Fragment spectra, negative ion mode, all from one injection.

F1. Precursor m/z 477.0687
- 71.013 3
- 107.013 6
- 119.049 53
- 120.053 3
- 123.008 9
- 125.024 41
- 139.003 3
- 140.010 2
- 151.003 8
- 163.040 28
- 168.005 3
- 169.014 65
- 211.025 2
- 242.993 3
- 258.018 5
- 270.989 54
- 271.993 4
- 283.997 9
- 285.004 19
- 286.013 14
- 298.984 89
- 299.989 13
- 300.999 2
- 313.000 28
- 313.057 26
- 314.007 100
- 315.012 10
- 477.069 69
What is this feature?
Ion formula C21H17O13-; adduct and structure open. Confidence 1.00. Energy setting: 27.5.
Peak assignments: 477.069 C21H17O13- (precursor) | 313.057 C13H13O9- | 169.014 C7H5O5- | 163.040 C9H7O3- | 125.024 C6H5O3- | 119.049 C8H7O-

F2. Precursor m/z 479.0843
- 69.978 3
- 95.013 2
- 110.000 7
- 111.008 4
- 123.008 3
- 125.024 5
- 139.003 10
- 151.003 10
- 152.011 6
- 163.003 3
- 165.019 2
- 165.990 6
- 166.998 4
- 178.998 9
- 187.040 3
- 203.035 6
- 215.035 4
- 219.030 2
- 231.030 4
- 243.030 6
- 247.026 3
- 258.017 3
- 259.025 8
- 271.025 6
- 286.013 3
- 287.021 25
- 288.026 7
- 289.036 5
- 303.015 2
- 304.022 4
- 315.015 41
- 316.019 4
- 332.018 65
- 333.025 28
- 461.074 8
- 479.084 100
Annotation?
Likely formula C21H20O13 ([M-H]-, ion C21H19O13-). Class: Flavonoids. Confidence 0.99. Energy setting: 27.5.
Peak assignments: 479.084 C21H19O13- (precursor) | 461.074 C21H17O12- | 333.025 C15H9O9- | 332.018 C15H8O9-• | 289.036 C14H9O7- | 259.025 C13H7O6- | 247.026 C12H7O6- | 243.030 C13H7O5- | 231.030 C12H7O5- | 215.035 C12H7O4- | 203.035 C11H7O4- | 187.040 C11H7O3- | 125.024 C6H5O3- | 111.008 C5H3O3-

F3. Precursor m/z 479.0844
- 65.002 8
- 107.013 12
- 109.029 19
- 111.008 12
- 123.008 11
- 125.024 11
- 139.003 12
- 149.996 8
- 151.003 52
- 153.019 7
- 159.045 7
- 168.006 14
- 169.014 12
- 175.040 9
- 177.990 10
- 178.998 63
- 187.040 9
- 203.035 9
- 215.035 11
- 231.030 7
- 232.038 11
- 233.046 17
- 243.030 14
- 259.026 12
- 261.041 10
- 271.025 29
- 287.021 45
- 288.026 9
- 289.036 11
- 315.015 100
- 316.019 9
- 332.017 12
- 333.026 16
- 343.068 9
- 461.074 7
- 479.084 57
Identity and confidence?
Likely formula C21H20O13 ([M-H]-, ion C21H19O13-). Confidence 1.00. Energy setting: 27.5.
Peak assignments: 479.084 C21H19O13- (precursor) | 461.074 C21H17O12- | 343.068 C14H15O10- | 333.026 C15H9O9- | 332.017 C15H8O9-• | 289.036 C14H9O7- | 261.041 C13H9O6- | 259.026 C13H7O6- | 243.030 C13H7O5- | 233.046 C12H9O5- | 232.038 C12H8O5-• | 231.030 C12H7O5- | 215.035 C12H7O4- | 203.035 C11H7O4- | 187.040 C11H7O3- | 175.040 C10H7O3- | 169.014 C7H5O5- | 168.006 C7H4O5-• | 159.045 C10H7O2- | 153.019 C7H5O4- | 125.024 C6H5O3- | 111.008 C5H3O3-

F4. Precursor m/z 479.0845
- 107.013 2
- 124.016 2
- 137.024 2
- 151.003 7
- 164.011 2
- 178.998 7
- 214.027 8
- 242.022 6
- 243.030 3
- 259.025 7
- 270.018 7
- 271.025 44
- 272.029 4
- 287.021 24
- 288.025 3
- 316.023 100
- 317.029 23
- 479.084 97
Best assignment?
Neutral formula C21H20O13 ([M-H]-); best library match Myricetin-3-O-galactoside, SMILES Oc1cc(O)c2c(=O)c(OC3OC(CO)C(O)C(O)C3O)c(-c3cc(O)c(O)c(O)c3)oc2c1. Stereochemistry is not determined. Energy setting: 27.5.
Peak assignments: 479.084 C21H19O13- (precursor) | 316.023 C15H8O8-• | 259.025 C13H7O6- | 243.030 C13H7O5- | 137.024 C7H5O3-

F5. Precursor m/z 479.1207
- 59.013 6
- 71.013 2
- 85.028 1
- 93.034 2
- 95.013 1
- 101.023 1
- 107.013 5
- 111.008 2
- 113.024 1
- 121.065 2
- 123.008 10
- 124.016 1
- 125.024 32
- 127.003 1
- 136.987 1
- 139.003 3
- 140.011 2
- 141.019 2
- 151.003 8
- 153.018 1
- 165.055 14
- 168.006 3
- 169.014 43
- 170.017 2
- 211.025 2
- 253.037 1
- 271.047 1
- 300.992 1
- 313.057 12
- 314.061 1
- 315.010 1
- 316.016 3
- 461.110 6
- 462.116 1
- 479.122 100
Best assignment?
Ion formula C22H23O12-; adduct and structure open. Confidence 1.00. Energy setting: 27.5.
Peak assignments: 479.122 C22H23O12- (precursor) | 461.110 C22H21O11- | 313.057 C13H13O9- | 169.014 C7H5O5- | 165.055 C9H9O3- | 125.024 C6H5O3- | 121.065 C8H9O- | 93.034 C6H5O-

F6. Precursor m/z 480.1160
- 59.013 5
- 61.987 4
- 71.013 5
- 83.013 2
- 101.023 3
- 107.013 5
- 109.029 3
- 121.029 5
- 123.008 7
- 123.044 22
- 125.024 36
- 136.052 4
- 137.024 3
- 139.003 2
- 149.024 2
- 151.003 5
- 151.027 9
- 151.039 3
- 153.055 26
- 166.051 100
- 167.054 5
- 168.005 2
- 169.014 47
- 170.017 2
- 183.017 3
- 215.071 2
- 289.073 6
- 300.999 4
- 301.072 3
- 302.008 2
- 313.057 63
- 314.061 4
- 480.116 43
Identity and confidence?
Ion formula C21H22NO12-; adduct and structure open. Confidence 0.99. Energy setting: 27.5.
Peak assignments: 480.116 C21H22NO12- (precursor) | 313.057 C13H13O9- | 289.073 C15H13O6- | 169.014 C7H5O5- | 166.051 C8H8NO3- | 153.055 C8H9O3- | 125.024 C6H5O3- | 123.044 C7H7O2- | 121.029 C7H5O2-

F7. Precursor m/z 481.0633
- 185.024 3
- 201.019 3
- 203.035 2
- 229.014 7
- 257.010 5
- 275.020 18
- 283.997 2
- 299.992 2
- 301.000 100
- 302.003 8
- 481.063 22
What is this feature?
Likely formula C20H18O14 ([M-H]-, ion C20H17O14-). Class: Tannins. Confidence 1.00. Energy setting: 27.5.
Peak assignments: 481.063 C20H17O14- (precursor) | 275.020 C13H7O7-

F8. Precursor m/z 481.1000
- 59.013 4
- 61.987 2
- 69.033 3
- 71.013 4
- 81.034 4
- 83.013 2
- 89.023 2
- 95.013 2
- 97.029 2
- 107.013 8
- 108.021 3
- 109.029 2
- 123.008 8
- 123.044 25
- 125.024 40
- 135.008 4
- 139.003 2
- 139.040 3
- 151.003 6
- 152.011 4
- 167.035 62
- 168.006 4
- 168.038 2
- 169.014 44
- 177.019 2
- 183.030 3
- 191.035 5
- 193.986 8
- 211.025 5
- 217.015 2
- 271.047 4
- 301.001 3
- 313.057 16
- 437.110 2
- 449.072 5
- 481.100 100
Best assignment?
Ion formula C21H21O13-; adduct and structure open. Class: Tannins. Confidence 1.00. Energy setting: 27.5.
Peak assignments: 481.100 C21H21O13- (precursor) | 449.072 C20H17O12- | 313.057 C13H13O9- | 271.047 C11H11O8- | 211.025 C9H7O6- | 191.035 C10H7O4- | 183.030 C8H7O5- | 169.014 C7H5O5- | 167.035 C8H7O4- | 139.040 C7H7O3- | 125.024 C6H5O3- | 123.044 C7H7O2-

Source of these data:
Study organism: Vernicia fordii
Instrument: Q Exactive
Project: Reference metabolome of Vernicia fordii, several tissues, redundant spectra removed
